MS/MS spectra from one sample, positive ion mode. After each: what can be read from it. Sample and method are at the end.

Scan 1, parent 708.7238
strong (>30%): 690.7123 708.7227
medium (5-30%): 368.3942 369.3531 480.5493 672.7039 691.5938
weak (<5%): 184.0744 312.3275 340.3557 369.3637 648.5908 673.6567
Likely formula C46H93NO3 ([M+H]+, ion C46H94NO3+). Elutes at 9.8 min.
Peak formulas, by exact mass: m/z 340.3557 C22H46NO+; m/z 369.3531 C27H45+; m/z 480.5493 C33H70N+; m/z 672.7039 C46H90NO+ (2 H2O lost); m/z 690.7123 C46H92NO2+ (H2O lost); m/z 708.7227 C46H94NO3+ (precursor)

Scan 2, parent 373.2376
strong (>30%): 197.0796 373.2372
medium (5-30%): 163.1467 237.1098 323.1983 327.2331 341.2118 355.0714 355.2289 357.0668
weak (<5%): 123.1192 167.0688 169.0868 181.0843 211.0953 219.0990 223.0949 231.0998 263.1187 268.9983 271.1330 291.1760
The ion is C23H33O4+. Elutes at 10.0 min.
Peak formulas, by exact mass: m/z 163.1467 C12H19+; m/z 167.0688 C9H11O3+; m/z 169.0868 C9H13O3+; m/z 181.0843 C10H13O3+; m/z 197.0796 C10H13O4+; m/z 211.0953 C11H15O4+; m/z 223.0949 C12H15O4+; m/z 231.0998 C14H15O3+; m/z 271.1330 C17H19O3+; m/z 291.1760 C21H23O+ (C2H10O3 lost); m/z 323.1983 C22H27O2+ (CH6O2 lost); m/z 327.2331 C22H31O2+ (CH2O2 lost); m/z 341.2118 C22H29O3+ (CH4O lost); m/z 373.2372 C23H33O4+ (precursor)
Possible structures for C23H32O4 [M+H]+ (probability): Metachromin T, COc1cc(OC)c2c(c1O)C=CC(C)(CCC1(C)CCC=C(C)C1C)O2 5%; CC=C(CC1=C(C)C(=O)C(OC)=C(OC)C1=O)CC(C)(C)CC=C1CC1C 4%; COC1=CC(=O)C(OC)=C(CC2(C)C(C)CCC3(C)C(C)=CCCC32)C1=O 3%; other 88%

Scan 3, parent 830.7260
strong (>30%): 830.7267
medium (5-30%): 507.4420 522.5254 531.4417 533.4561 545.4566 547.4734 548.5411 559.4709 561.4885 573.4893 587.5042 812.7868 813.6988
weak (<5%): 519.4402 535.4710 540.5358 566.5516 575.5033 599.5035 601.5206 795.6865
The ion is C52H96NO6+. Elutes at 9.8 min.
Peak formulas, by exact mass: m/z 507.4420 C32H59O4+; m/z 519.4402 C33H59O4+; m/z 522.5254 C34H68NO2+; m/z 531.4417 C34H59O4+; m/z 533.4561 C34H61O4+; m/z 535.4710 C34H63O4+; m/z 540.5358 C34H70NO3+; m/z 545.4566 C35H61O4+; m/z 547.4734 C35H63O4+; m/z 548.5411 C36H70NO2+; m/z 559.4709 C36H63O4+; m/z 561.4885 C36H65O4+; m/z 566.5516 C36H72NO3+; m/z 573.4893 C37H65O4+; m/z 575.5033 C37H67O4+; m/z 587.5042 C38H67O4+; m/z 599.5035 C39H67O4+; m/z 601.5206 C39H69O4+; m/z 795.6865 C52H91O5+ (H2O + NH3 lost); m/z 813.6988 C52H93O6+ (NH3 lost); m/z 830.7267 C52H96NO6+ (precursor)

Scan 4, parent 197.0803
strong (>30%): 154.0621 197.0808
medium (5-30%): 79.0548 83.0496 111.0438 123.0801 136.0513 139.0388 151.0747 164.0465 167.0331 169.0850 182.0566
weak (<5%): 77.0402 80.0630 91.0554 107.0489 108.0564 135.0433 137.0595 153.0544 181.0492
The ion is C10H13O4+. Elutes at 10.0 min.
Peak formulas, by exact mass: m/z 79.0548 C6H7+; m/z 83.0496 C5H7O+; m/z 107.0489 C7H7O+ (C3H6O3 lost); m/z 111.0438 C6H7O2+ (C4H6O2 lost); m/z 123.0801 C8H11O+ (C2H2O3 lost); m/z 135.0433 C8H7O2+ (C2H6O2 lost); m/z 136.0513 C8H8O2+•; m/z 137.0595 C8H9O2+ (C2H4O2 lost); m/z 139.0388 C7H7O3+ (C3H6O lost); m/z 151.0747 C9H11O2+ (CH2O2 lost); m/z 153.0544 C8H9O3+ (C2H4O lost); m/z 154.0621 C8H10O3+•; m/z 164.0465 C9H8O3+•; m/z 167.0331 C8H7O4+ (C2H6 lost); m/z 169.0850 C9H13O3+ (CO lost); m/z 181.0492 C9H9O4+ (CH4 lost); m/z 182.0566 C9H10O4+•; m/z 197.0808 C10H13O4+ (precursor)

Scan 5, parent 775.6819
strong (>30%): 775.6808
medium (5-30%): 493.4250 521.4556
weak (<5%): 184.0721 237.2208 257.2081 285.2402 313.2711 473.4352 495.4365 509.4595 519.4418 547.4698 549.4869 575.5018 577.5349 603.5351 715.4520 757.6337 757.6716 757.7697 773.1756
Likely formula C49H90O6 ([M+H]+, ion C49H91O6+). Elutes at 9.9 min.
Peak formulas, by exact mass: m/z 184.0721 C9H12O4+•; m/z 237.2208 C16H29O+; m/z 285.2402 C17H33O3+; m/z 313.2711 C19H37O3+; m/z 473.4352 C32H57O2+; m/z 493.4250 C31H57O4+; m/z 495.4365 C31H59O4+; m/z 519.4418 C33H59O4+; m/z 521.4556 C33H61O4+; m/z 547.4698 C35H63O4+; m/z 549.4869 C35H65O4+; m/z 575.5018 C37H67O4+; m/z 603.5351 C39H71O4+; m/z 757.6716 C49H89O5+ (H2O lost); m/z 775.6808 C49H91O6+ (precursor)

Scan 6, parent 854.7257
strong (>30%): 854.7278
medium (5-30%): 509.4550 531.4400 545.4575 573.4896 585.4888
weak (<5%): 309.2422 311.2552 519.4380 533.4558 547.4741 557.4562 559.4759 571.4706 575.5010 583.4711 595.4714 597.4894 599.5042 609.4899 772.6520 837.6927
The ion is C54H96NO6+. Elutes at 9.8 min.
Peak formulas, by exact mass: m/z 309.2422 C19H33O3+; m/z 311.2552 C19H35O3+; m/z 509.4550 C32H61O4+; m/z 519.4380 C33H59O4+; m/z 531.4400 C34H59O4+; m/z 533.4558 C34H61O4+; m/z 545.4575 C35H61O4+; m/z 557.4562 C36H61O4+; m/z 571.4706 C37H63O4+; m/z 573.4896 C37H65O4+; m/z 575.5010 C37H67O4+; m/z 583.4711 C38H63O4+; m/z 585.4888 C38H65O4+; m/z 595.4714 C39H63O4+; m/z 597.4894 C39H65O4+; m/z 599.5042 C39H67O4+; m/z 609.4899 C40H65O4+; m/z 772.6520 C49H88O6+•; m/z 837.6927 C54H93O6+ (NH3 lost); m/z 854.7278 C54H96NO6+ (precursor)

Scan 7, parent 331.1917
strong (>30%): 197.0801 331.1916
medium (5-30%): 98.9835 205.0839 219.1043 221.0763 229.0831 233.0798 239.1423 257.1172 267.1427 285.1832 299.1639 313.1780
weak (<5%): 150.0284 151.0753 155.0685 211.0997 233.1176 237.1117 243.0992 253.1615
The ion is C20H27O4+. Elutes at 10.0 min.
Peak formulas, by exact mass: m/z 151.0753 C9H11O2+; m/z 197.0801 C10H13O4+; m/z 233.0798 C13H13O4+ (C7H14 lost); m/z 233.1176 C14H17O3+ (C6H10O lost); m/z 237.1117 C13H17O4+ (C7H10 lost); m/z 239.1423 C17H19O+ (C3H8O3 lost); m/z 257.1172 C16H17O3+ (C4H10O lost); m/z 285.1832 C19H25O2+ (CH2O2 lost); m/z 299.1639 C19H23O3+ (CH4O lost); m/z 313.1780 C20H25O3+ (H2O lost); m/z 331.1916 C20H27O4+ (precursor)

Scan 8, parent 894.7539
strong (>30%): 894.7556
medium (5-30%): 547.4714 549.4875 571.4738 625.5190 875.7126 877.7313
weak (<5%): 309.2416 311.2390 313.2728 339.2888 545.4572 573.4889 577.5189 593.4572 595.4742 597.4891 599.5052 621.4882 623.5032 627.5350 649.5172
Level 3: TG 54:7 | C57H96O6 | [M+NH4]+. Elutes at 10.1 min.
Peak formulas, by exact mass: m/z 309.2416 C19H33O3+; m/z 313.2728 C19H37O3+; m/z 339.2888 C21H39O3+; m/z 545.4572 C35H61O4+; m/z 547.4714 C35H63O4+; m/z 549.4875 C35H65O4+; m/z 571.4738 C37H63O4+; m/z 573.4889 C37H65O4+; m/z 577.5189 C37H69O4+; m/z 593.4572 C39H61O4+; m/z 595.4742 C39H63O4+; m/z 597.4891 C39H65O4+; m/z 599.5052 C39H67O4+; m/z 621.4882 C41H65O4+; m/z 623.5032 C41H67O4+; m/z 625.5190 C41H69O4+; m/z 627.5350 C41H71O4+; m/z 649.5172 C43H69O4+; m/z 877.7313 C57H97O6+ (NH3 lost); m/z 894.7556 C57H100NO6+ (precursor)

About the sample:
Organism or sample type: Homo sapiens
Sample metadata: material: cells; treatment: oleic acid; medium: delipidated serum DMEM; dose: 200 uM; method: QTOF positive mode; time: 24 h; strain: Huh7 Lok cell line; genotype: empty vector
Dataset: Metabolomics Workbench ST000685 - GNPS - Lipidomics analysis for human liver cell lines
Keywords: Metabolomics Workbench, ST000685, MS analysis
